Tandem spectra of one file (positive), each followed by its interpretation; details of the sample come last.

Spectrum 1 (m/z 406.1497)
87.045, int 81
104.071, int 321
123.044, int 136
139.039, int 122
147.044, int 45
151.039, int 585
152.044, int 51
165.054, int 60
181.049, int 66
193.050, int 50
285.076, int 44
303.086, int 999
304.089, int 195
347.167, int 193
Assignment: Ion C20H24NO8+, likely [M+H]+ of C20H23NO8; structure open. (p = 0.95). RT 1.7 min.
Ranked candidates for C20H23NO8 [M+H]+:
O=C(O)CCCNCc1c(O)cc(O)c2c1OC(c1ccc(O)c(O)c1)C(O)C2 (in silico) (0.20)
other (0.80)

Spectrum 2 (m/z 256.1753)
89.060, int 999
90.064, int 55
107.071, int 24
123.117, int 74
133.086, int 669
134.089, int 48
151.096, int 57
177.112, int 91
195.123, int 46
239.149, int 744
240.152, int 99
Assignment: Best structure, with high confidence: pentaethylene glycol, OCCOCCOCCOCCOCCO (C10H22O6, [M+NH4]+). (p = 0.91). RT 1.0 min.
Ranked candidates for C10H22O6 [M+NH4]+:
pentaethylene glycol, OCCOCCOCCOCCOCCO (0.91)
other (0.09)

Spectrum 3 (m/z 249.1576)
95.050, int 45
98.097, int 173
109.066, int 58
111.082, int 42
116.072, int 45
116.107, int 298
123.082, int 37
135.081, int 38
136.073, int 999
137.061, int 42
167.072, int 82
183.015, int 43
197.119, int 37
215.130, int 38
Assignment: Composition C12H22N2NaO2+; not identified further. (p = 0.96). RT 1.2 min.

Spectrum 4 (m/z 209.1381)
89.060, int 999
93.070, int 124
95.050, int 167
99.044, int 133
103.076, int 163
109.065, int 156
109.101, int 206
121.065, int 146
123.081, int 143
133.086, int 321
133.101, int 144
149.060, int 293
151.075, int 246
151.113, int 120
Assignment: Ion C9H21O5+, likely [M+H]+ of C9H20O5; structure open. (p = 0.92). RT 1.1 min.
Ranked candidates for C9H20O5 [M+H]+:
COCCOCCOCCOCCO (0.28)
3-[2-[2-(2-hydroxyethoxy)ethoxy]ethoxy]propan-1-ol, OCCCOCCOCCOCCO (in silico) (0.04)
other (0.68)

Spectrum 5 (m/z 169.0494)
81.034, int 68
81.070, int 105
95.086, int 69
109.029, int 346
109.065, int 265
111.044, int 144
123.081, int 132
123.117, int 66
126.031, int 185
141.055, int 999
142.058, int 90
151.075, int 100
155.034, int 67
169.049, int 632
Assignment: Composition C8H9O4+; not identified further. (p = 1.00). RT 1.7 min.

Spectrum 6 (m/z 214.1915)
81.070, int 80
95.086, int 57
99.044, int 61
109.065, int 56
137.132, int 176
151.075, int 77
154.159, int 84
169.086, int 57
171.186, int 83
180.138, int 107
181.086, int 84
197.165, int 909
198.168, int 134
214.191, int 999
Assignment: Ion C11H24N3O+, likely [M+H]+ of C11H23N3O; structure open. (p = 0.94). RT 1.3 min.
Ranked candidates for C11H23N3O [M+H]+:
(5-amino-1,3,3-trimethylcyclohexyl)methylurea, CC1(C)CC(N)CC(C)(CNC(N)=O)C1 (0.23)
[3-(aminomethyl)-3,5,5-trimethylcyclohexyl]urea, CC1(C)CC(NC(N)=O)CC(C)(CN)C1 (0.04)
other (0.73)

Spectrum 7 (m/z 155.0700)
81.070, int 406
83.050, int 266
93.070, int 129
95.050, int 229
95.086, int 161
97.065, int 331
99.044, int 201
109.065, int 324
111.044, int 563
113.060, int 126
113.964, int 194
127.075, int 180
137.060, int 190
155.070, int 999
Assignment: Composition C8H11O3+; not identified further. Possibly formed in the source. (p = 1.00). RT 1.4 min.

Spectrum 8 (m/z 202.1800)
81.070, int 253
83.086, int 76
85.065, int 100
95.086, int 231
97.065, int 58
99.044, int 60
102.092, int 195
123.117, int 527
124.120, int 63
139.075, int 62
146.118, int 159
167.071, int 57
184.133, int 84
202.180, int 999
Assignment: Composition C11H24NO2+; not identified further. (p = 1.00). RT 1.6 min.

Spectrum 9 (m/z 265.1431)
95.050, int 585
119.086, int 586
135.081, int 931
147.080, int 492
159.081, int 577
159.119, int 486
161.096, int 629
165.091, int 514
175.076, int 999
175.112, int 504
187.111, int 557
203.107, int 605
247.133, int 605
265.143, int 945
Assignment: C15H21O4+ fits the precursor and fragments; [M+H]+ of C15H20O4. Structure not assigned. RT 1.5 min.

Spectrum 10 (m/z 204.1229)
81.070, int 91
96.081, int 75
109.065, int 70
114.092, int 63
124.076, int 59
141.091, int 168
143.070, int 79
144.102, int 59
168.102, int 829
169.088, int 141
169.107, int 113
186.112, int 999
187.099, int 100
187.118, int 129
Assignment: Composition C9H18NO4+; not identified further. (p = 0.99). RT 0.9 min.

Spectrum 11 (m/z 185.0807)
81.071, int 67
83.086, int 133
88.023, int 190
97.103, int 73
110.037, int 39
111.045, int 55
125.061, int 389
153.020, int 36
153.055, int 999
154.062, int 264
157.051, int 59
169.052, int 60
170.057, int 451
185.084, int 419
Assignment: Ion C9H13O4+, likely [M+H]+ of C9H12O4; structure open. Likely class: Phenols. (p = 0.99). RT 0.1 min.

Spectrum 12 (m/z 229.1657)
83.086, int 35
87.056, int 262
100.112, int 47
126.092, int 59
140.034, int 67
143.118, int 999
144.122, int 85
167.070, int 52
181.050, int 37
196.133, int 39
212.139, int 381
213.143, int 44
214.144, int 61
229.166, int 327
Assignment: Ion C10H21N4O2+, likely [M+H]+ of C10H20N4O2; structure open. (p = 0.78). RT 1.5 min.
Ranked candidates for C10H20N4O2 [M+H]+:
NCCCCCCNC(=O)N1CCNC1=O (in silico) (0.16)
O=C1NCCCCCCNC(=O)NCCN1 (in silico) (0.04)
other (0.80)

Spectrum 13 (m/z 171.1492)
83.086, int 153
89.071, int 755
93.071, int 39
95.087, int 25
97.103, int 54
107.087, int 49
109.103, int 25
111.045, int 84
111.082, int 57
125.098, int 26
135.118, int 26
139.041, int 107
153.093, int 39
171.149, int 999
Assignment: Ion C9H19N2O+, likely [M+H]+ of C9H18N2O; structure open. (p = 0.91). RT 0.1 min.
Ranked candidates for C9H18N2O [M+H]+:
3-Cyclohexyl-1,1-dimethylurea, CN(C)C(=O)NC1CCCCC1 (0.25)
1-Cyclohexyl-3-ethylurea, CCNC(=O)NC1CCCCC1 (0.05)
other (0.70)

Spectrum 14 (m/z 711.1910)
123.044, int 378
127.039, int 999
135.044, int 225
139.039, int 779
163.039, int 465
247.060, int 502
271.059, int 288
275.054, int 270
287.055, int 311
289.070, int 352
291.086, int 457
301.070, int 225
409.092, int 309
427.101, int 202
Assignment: Ion C35H35O16+, likely [M+H]+ of C35H34O16; structure open. (p = 0.98). RT 1.7 min.
Ranked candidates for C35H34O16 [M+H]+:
Oc1cc(O)c2c(c1)OC(c1ccc(O)c(O)c1)C(OC1OCC(O)C(O)C1O)C2c1c(O)cc(O)c2c1OC(c1ccc(O)c(O)c1)C(O)C2 (in silico) (0.16)
Oc1cc(O)c2c(c1)OC(c1ccc(O)c(O)c1)C(O)C2c1c(OC2OCC(O)C(O)C2O)cc(O)c2c1OC(c1ccc(O)c(O)c1)C(O)C2 (0.06)
other (0.78)

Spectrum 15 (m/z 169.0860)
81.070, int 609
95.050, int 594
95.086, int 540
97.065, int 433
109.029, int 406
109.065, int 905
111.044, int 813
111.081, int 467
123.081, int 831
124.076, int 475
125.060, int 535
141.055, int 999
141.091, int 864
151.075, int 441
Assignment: Composition C9H13O3+; not identified further. (p = 1.00). RT 0.8 min.

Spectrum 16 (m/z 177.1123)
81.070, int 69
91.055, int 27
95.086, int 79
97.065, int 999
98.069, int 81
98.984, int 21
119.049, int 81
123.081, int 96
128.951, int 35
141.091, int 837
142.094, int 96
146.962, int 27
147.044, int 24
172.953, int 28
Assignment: Ion C8H17O4+, likely [M+H]+ of C8H16O4; structure open. (p = 0.97). RT 0.8 min.
Ranked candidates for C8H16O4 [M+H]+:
CC(O)C1(O)CCC(O)OC1C (in silico) (0.18)
2,3-Dihydropyrenophorolic acid, CC(O)CCC(O)CCC(=O)O (0.04)
other (0.78)

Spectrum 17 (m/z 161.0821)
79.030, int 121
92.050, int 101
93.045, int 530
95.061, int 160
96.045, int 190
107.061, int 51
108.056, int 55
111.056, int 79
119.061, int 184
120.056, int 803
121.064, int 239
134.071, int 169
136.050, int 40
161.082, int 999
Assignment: Composition C8H9N4+; not identified further. (p = 0.97). RT 0.1 min.

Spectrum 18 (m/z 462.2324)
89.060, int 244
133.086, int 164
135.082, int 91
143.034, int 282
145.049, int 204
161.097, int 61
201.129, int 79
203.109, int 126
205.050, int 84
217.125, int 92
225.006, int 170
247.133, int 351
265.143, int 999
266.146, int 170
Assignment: Ion C21H36NO10+, likely [M+NH4]+ of C21H32O10; structure open. (p = 0.90). RT 1.6 min.
Ranked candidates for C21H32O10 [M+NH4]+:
dihydrophaseic acid 4-O-glucoside, CC(C=CC1(O)C2(C)COC1(C)CC(OC1OC(CO)C(O)C(O)C1O)C2)=CC(=O)O (0.43)
other (0.57)

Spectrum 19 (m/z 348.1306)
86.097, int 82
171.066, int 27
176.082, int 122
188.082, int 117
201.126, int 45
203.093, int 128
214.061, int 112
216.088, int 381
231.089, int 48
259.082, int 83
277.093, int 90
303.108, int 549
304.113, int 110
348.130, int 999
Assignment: [M+H]+ of C15H17N5O5: Kinetin Riboside, OCC1OC(n2cnc3c(NCc4ccco4)ncnc32)C(O)C1O, or an isomer much like it. (p = 0.90). RT 0.6 min.
Ranked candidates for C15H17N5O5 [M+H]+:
Kinetin Riboside, OCC1OC(n2cnc3c(NCc4ccco4)ncnc32)C(O)C1O (0.48)
CC#Cc1nc(N)c2c(C(N)=O)cn(C3OC(CO)C(O)C3O)c2n1 (0.06)
other (0.46)

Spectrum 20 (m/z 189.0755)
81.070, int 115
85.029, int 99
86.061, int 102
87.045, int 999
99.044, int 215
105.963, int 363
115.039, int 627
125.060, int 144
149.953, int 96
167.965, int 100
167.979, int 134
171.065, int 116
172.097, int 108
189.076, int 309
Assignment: Composition C8H13O5+; not identified further. (p = 0.99). RT 0.6 min.

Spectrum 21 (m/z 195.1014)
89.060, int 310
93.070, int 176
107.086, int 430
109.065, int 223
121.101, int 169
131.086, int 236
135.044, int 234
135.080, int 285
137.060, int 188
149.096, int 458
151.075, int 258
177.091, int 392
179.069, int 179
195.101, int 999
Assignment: Composition C11H15O3+; not identified further. (p = 1.00). RT 1.4 min.

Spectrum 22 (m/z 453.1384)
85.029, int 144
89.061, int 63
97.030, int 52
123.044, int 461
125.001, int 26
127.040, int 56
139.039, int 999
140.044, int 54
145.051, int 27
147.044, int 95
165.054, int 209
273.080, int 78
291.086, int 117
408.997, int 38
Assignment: Ion C21H25O11+, likely [M+H]+ of C21H24O11; structure open. Likely class: Flavonoids. (p = 0.98). RT 1.6 min.
Ranked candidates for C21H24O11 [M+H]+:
Catechin 7-O-glucopyranoside, OCC1OC(Oc2cc(O)c3c(c2)OC(c2ccc(O)c(O)c2)C(O)C3)C(O)C(O)C1O (0.50)
Catechin-5-O-glucoside, OCC1OC(Oc2cc(O)cc3c2CC(O)C(c2ccc(O)c(O)c2)O3)C(O)C(O)C1O (0.17)
Catechin 4'-O-glucopyranoside, OCC1OC(Oc2ccc(C3Oc4cc(O)cc(O)c4CC3O)cc2O)C(O)C(O)C1O (0.07)
Catechin 3'-glucoside, OCC1OC(Oc2cc(C3Oc4cc(O)cc(O)c4CC3O)ccc2O)C(O)C(O)C1O (0.05)
other (0.21)

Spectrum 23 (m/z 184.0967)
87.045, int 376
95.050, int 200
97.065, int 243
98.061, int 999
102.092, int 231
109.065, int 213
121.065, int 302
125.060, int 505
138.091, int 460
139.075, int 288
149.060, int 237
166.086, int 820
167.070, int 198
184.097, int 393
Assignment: Composition C9H14NO3+; not identified further. (p = 1.00). RT 0.8 min.

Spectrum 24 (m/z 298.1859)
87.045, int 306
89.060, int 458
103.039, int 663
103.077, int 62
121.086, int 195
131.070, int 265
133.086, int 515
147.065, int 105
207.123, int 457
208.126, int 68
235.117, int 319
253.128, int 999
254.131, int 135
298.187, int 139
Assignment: Ion C12H28NO7+, likely [M+NH4]+ of C12H24O7; structure open. Likely class: Carboxylic acids and derivatives. (p = 0.97). RT 0.9 min.
Ranked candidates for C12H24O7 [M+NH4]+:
CCOC(=O)COCCOCCOCCOCCO (0.48)
other (0.52)

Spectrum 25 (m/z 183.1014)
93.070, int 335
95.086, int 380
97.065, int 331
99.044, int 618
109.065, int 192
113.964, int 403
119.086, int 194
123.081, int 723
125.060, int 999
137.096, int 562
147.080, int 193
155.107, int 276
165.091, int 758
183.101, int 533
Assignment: Composition C10H15O3+; not identified further. (p = 1.00). RT 1.4 min.

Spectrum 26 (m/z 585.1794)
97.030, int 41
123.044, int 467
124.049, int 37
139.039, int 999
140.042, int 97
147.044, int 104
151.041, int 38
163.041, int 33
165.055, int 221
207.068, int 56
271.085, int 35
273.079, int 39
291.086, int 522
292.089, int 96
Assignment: Composition C26H33O15+; not identified further. Likely class: Flavonoids. (p = 1.00). RT 1.6 min.

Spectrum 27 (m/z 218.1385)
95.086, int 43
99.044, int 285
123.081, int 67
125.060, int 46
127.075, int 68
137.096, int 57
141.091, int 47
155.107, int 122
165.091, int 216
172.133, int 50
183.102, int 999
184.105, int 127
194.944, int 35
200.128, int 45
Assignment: Composition C10H20NO4+; not identified further. (p = 1.00). RT 1.6 min.

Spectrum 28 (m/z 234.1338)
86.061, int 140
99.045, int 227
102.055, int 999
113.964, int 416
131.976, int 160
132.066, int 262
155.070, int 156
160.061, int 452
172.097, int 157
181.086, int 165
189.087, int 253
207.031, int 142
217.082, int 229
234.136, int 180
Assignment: Composition C10H20NO5+; not identified further. (p = 0.99). RT 0.6 min.

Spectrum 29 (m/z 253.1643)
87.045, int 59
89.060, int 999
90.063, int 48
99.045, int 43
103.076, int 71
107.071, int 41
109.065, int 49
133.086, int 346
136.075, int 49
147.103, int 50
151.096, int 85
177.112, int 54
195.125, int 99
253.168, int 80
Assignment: Composition C11H25O6+; not identified further. Likely class: Organooxygen compounds. (p = 1.00). RT 1.6 min.

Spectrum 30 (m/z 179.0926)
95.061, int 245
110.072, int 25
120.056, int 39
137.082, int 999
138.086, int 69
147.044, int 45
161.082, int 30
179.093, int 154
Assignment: Composition C8H11N4O+; not identified further. (p = 1.00). RT 0.0 min.

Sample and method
Organism: Homo sapiens
Instrument: Q Exactive
Study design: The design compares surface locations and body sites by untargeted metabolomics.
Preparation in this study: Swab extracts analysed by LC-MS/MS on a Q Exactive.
Area: left
Material: skin swab
Dataset: MS Human habitat Group 3
Tags: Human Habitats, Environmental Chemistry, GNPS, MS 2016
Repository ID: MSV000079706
